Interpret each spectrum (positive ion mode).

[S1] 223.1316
peak_mz: 59.049; RelativeIntensity: 7; assignment: C3H7O+ (loss of C10H12O2) | peak_mz: 75.044; RelativeIntensity: 5; assignment: C3H7O2+ (loss of C10H12O) | peak_mz: 85.028; RelativeIntensity: 5; assignment: C4H5O2+ (loss of C9H14O) | peak_mz: 93.069; RelativeIntensity: 5; assignment: C7H9+ (loss of C6H10O3) | peak_mz: 101.059; RelativeIntensity: 66; assignment: C5H9O2+ (loss of C8H10O) | peak_mz: 123.080; RelativeIntensity: 100; assignment: C8H11O+ (loss of C5H8O2) |
peak_mz: 129.054; RelativeIntensity: 10; assignment: C6H9O3+ (loss of C7H10) | peak_mz: 152.070; RelativeIntensity: 4 | peak_mz: 153.040; RelativeIntensity: 6 | peak_mz: 160.999; RelativeIntensity: 15 | peak_mz: 161.080; RelativeIntensity: 9 | peak_mz: 163.085; RelativeIntensity: 5 |
peak_mz: 165.054; RelativeIntensity: 7; assignment: C9H9O3+ (loss of C4H10) | peak_mz: 177.102; RelativeIntensity: 6 | peak_mz: 178.085; RelativeIntensity: 4 | peak_mz: 179.081; RelativeIntensity: 6 | peak_mz: 180.064; RelativeIntensity: 5 | peak_mz: 205.096; RelativeIntensity: 27 |
peak_mz: 206.079; RelativeIntensity: 9
What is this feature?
Likely formula C13H18O3 ([M+H]+, ion C13H19O3+). (p = 0.97). RT 80 s.

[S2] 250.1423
peak_mz: 60.044; RelativeIntensity: 1; assignment: C2H6NO+ (loss of C12H14O2) | peak_mz: 83.049; RelativeIntensity: 1; assignment: C5H7O+ (loss of C9H13NO2) | peak_mz: 84.044; RelativeIntensity: 2; assignment: C4H6NO+ (loss of C10H14O2) | peak_mz: 85.028; RelativeIntensity: 1; assignment: C4H5O2+ (loss of C10H15NO) | peak_mz: 86.060; RelativeIntensity: 2; assignment: C4H8NO+ (loss of C10H12O2) | peak_mz: 96.044; RelativeIntensity: 2; assignment: C5H6NO+ (loss of C9H14O2) |
peak_mz: 97.028; RelativeIntensity: 1; assignment: C5H5O2+ (loss of C9H15NO) | peak_mz: 98.059; RelativeIntensity: 2; assignment: C5H8NO+ (loss of C9H12O2) | peak_mz: 99.043; RelativeIntensity: 1; assignment: C5H7O2+ (loss of C9H13NO) | peak_mz: 110.059; RelativeIntensity: 1; assignment: C6H8NO+ (loss of C8H12O2) | peak_mz: 111.043; RelativeIntensity: 5; assignment: C6H7O2+ (loss of C8H13NO) | peak_mz: 113.059; RelativeIntensity: 1; assignment: C6H9O2+ (loss of C8H11NO) |
peak_mz: 114.054; RelativeIntensity: 2; assignment: C5H8NO2+ (loss of C9H12O) | peak_mz: 126.054; RelativeIntensity: 6; assignment: C6H8NO2+ (loss of C8H12O) | peak_mz: 128.069; RelativeIntensity: 1; assignment: C6H10NO2+ (loss of C8H10O) | peak_mz: 138.054; RelativeIntensity: 9; assignment: C7H8NO2+ (loss of C7H12O) | peak_mz: 140.070; RelativeIntensity: 3; assignment: C7H10NO2+ (loss of C7H10O) | peak_mz: 141.054; RelativeIntensity: 2; assignment: C7H9O3+ (loss of C7H11N) |
peak_mz: 156.064; RelativeIntensity: 3; assignment: C7H10NO3+ (loss of C7H10) | peak_mz: 158.080; RelativeIntensity: 1; assignment: C7H12NO3+ (loss of C7H8) | peak_mz: 168.064; RelativeIntensity: 4; assignment: C8H10NO3+ (loss of C6H10) | peak_mz: 172.095; RelativeIntensity: 1; assignment: C8H14NO3+ (loss of C6H6) | peak_mz: 182.080; RelativeIntensity: 3; assignment: C9H12NO3+ (loss of C5H8) | peak_mz: 190.084; RelativeIntensity: 1; assignment: C11H12NO2+ (loss of C3H8O) |
peak_mz: 200.091; RelativeIntensity: 3 | peak_mz: 204.101; RelativeIntensity: 4; assignment: C12H14NO2+ (loss of C2H6O) | peak_mz: 204.137; RelativeIntensity: 2; assignment: C13H18NO+ (loss of CH2O2) | peak_mz: 206.116; RelativeIntensity: 2; assignment: C12H16NO2+ (loss of C2H4O) | peak_mz: 218.101; RelativeIntensity: 5 | peak_mz: 222.110; RelativeIntensity: 1 |
peak_mz: 226.921; RelativeIntensity: 2 | peak_mz: 232.095; RelativeIntensity: 7 | peak_mz: 232.115; RelativeIntensity: 3 | peak_mz: 232.135; RelativeIntensity: 3 | peak_mz: 233.092; RelativeIntensity: 1 | peak_mz: 250.142; RelativeIntensity: 100; assignment: precursor
Best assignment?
Ion formula C14H20NO3+; adduct and structure open. (p = 1.00). RT 81 s.

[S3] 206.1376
peak_mz: 69.070; RelativeIntensity: 3; assignment: C5H9+ (loss of C4H11NO4) | peak_mz: 71.049; RelativeIntensity: 11; assignment: C4H7O+ (loss of C5H13NO3) | peak_mz: 74.060; RelativeIntensity: 49; assignment: C3H8NO+ (loss of C6H12O3) | peak_mz: 84.080; RelativeIntensity: 4; assignment: C5H10N+ (loss of C4H10O4) | peak_mz: 85.028; RelativeIntensity: 4; assignment: C4H5O2+ (loss of C5H15NO2) | peak_mz: 86.060; RelativeIntensity: 6; assignment: C4H8NO+ (loss of C5H12O3) |
peak_mz: 86.096; RelativeIntensity: 40; assignment: C5H12N+ (loss of C4H8O4) | peak_mz: 88.075; RelativeIntensity: 11; assignment: C4H10NO+ (loss of C5H10O3) | peak_mz: 97.028; RelativeIntensity: 3; assignment: C5H5O2+ (loss of C4H15NO2) | peak_mz: 97.064; RelativeIntensity: 21; assignment: C6H9O+ (loss of C3H11NO3) | peak_mz: 98.059; RelativeIntensity: 15; assignment: C5H8NO+ (loss of C4H12O3) | peak_mz: 99.044; RelativeIntensity: 71; assignment: C5H7O2+ (loss of C4H13NO2) |
peak_mz: 100.075; RelativeIntensity: 6; assignment: C5H10NO+ (loss of C4H10O3) | peak_mz: 102.054; RelativeIntensity: 4; assignment: C4H8NO2+ (loss of C5H12O2) | peak_mz: 111.043; RelativeIntensity: 4; assignment: C6H7O2+ (loss of C3H13NO2) | peak_mz: 112.075; RelativeIntensity: 11; assignment: C6H10NO+ (loss of C3H10O3) | peak_mz: 113.059; RelativeIntensity: 7; assignment: C6H9O2+ (loss of C3H11NO2) | peak_mz: 114.054; RelativeIntensity: 3 |
peak_mz: 114.091; RelativeIntensity: 4; assignment: C6H12NO+ (loss of C3H8O3) | peak_mz: 118.086; RelativeIntensity: 77; assignment: C5H12NO2+ (loss of C4H8O2) | peak_mz: 125.059; RelativeIntensity: 4; assignment: C7H9O2+ (loss of C2H11NO2) | peak_mz: 132.101; RelativeIntensity: 18; assignment: C6H14NO2+ (loss of C3H6O2) | peak_mz: 142.086; RelativeIntensity: 8; assignment: C7H12NO2+ (loss of C2H8O2) | peak_mz: 143.070; RelativeIntensity: 6; assignment: C7H11O3+ (loss of C2H9NO) |
peak_mz: 146.059; RelativeIntensity: 7 | peak_mz: 148.111; RelativeIntensity: 3 | peak_mz: 156.065; RelativeIntensity: 7 | peak_mz: 156.101; RelativeIntensity: 6; assignment: C8H14NO2+ (loss of CH6O2) | peak_mz: 171.064; RelativeIntensity: 6 | peak_mz: 174.112; RelativeIntensity: 23; assignment: C8H16NO3+ (loss of CH4O) |
peak_mz: 188.106; RelativeIntensity: 5 | peak_mz: 189.103; RelativeIntensity: 4 | peak_mz: 190.049; RelativeIntensity: 4 | peak_mz: 206.137; RelativeIntensity: 100; assignment: precursor
Annotation?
Ion formula C9H20NO4+; adduct and structure open. (p = 0.99). RT 82 s.

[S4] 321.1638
peak_mz: 84.044; RelativeIntensity: 10; assignment: C4H6NO+ | peak_mz: 85.028; RelativeIntensity: 5; assignment: C4H5O2+ | peak_mz: 98.060; RelativeIntensity: 7; assignment: C5H8NO+ | peak_mz: 110.059; RelativeIntensity: 6; assignment: C6H8NO+ | peak_mz: 111.043; RelativeIntensity: 4; assignment: C6H7O2+ | peak_mz: 126.054; RelativeIntensity: 22; assignment: C6H8NO2+ (loss of C7H17NO5) |
peak_mz: 127.038; RelativeIntensity: 4; assignment: C6H7O3+ (loss of C7H18N2O4) | peak_mz: 128.070; RelativeIntensity: 5; assignment: C6H10NO2+ (loss of C7H15NO5) | peak_mz: 134.059; RelativeIntensity: 5; assignment: C8H8NO+ (loss of C5H17NO6) | peak_mz: 138.054; RelativeIntensity: 100; assignment: C7H8NO2+ (loss of C6H17NO5) | peak_mz: 144.065; RelativeIntensity: 27; assignment: C6H10NO3+ (loss of C7H15NO4) | peak_mz: 152.070; RelativeIntensity: 4; assignment: C8H10NO2+ (loss of C5H15NO5) |
peak_mz: 168.065; RelativeIntensity: 40; assignment: C8H10NO3+ (loss of C5H15NO4) | peak_mz: 176.106; RelativeIntensity: 5; assignment: C11H14NO+ (loss of C2H11NO6) | peak_mz: 180.100; RelativeIntensity: 6; assignment: C10H14NO2+ (loss of C3H11NO5) | peak_mz: 186.075; RelativeIntensity: 53; assignment: C8H12NO4+ (loss of C5H13NO3) | peak_mz: 193.096; RelativeIntensity: 6; assignment: C10H13N2O2+ (loss of C3H12O5) | peak_mz: 194.080; RelativeIntensity: 9; assignment: C10H12NO3+ (loss of C3H13NO4) |
peak_mz: 235.106; RelativeIntensity: 5; assignment: C12H15N2O3+ (loss of CH10O4) | peak_mz: 253.117; RelativeIntensity: 5; assignment: C12H17N2O4+ (loss of CH8O3) | peak_mz: 271.128; RelativeIntensity: 6; assignment: C12H19N2O5+ (loss of CH6O2) | peak_mz: 275.101; RelativeIntensity: 7 | peak_mz: 275.136; RelativeIntensity: 5 | peak_mz: 276.106; RelativeIntensity: 54; assignment: C11H18NO7+ (loss of C2H7N) |
peak_mz: 277.120; RelativeIntensity: 4 | peak_mz: 303.095; RelativeIntensity: 13 | peak_mz: 303.132; RelativeIntensity: 14 | peak_mz: 303.164; RelativeIntensity: 5 | peak_mz: 304.137; RelativeIntensity: 4
Identity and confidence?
Ion formula C13H25N2O7+; adduct and structure open. Class: Organooxygen compounds. (p = 1.00). RT 82 s.

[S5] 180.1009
peak_mz: 105.033; RelativeIntensity: 1; assignment: C7H5O+ (loss of C3H9NO) | peak_mz: 111.968; RelativeIntensity: 2 | peak_mz: 113.059; RelativeIntensity: 2; assignment: C6H9O2+ (loss of C4H5N) | peak_mz: 117.054; RelativeIntensity: 1 | peak_mz: 120.080; RelativeIntensity: 1; assignment: C8H10N+ (loss of C2H4O2) | peak_mz: 121.031; RelativeIntensity: 2 |
peak_mz: 122.059; RelativeIntensity: 3; assignment: C7H8NO+ (loss of C3H6O) | peak_mz: 134.059; RelativeIntensity: 1; assignment: C8H8NO+ (loss of C2H6O) | peak_mz: 134.096; RelativeIntensity: 5; assignment: C9H12N+ (loss of CH2O2) | peak_mz: 136.075; RelativeIntensity: 4; assignment: C8H10NO+ (loss of C2H4O) | peak_mz: 148.075; RelativeIntensity: 3; assignment: C9H10NO+ (loss of CH4O) | peak_mz: 152.070; RelativeIntensity: 6; assignment: C8H10NO2+ (loss of C2H4) |
peak_mz: 162.054; RelativeIntensity: 3 | peak_mz: 162.090; RelativeIntensity: 31; assignment: C10H12NO+ (loss of H2O) | peak_mz: 163.084; RelativeIntensity: 2 | peak_mz: 174.984; RelativeIntensity: 2 | peak_mz: 180.101; RelativeIntensity: 100; assignment: precursor
Identity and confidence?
Likely formula C10H13NO2 ([M+H]+, ion C10H14NO2+). (p = 0.80). RT 83 s.
Candidates for C10H13NO2 [M+H]+, with the chance of each: fusaric acid, CCCCc1ccc(C(=O)O)nc1 (0.07); CC(O)=C1CC(=O)C2=C1CCCN2 (0.06); none of these (0.87)

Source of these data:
Source given for the study: environmental samples
Study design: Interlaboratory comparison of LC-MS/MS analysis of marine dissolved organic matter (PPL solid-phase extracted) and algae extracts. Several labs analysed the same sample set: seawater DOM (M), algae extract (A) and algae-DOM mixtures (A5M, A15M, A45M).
Extract: PPL solid-phase extraction
Material: algae extract 45% in marine DOM
Method: laboratory 30
Study: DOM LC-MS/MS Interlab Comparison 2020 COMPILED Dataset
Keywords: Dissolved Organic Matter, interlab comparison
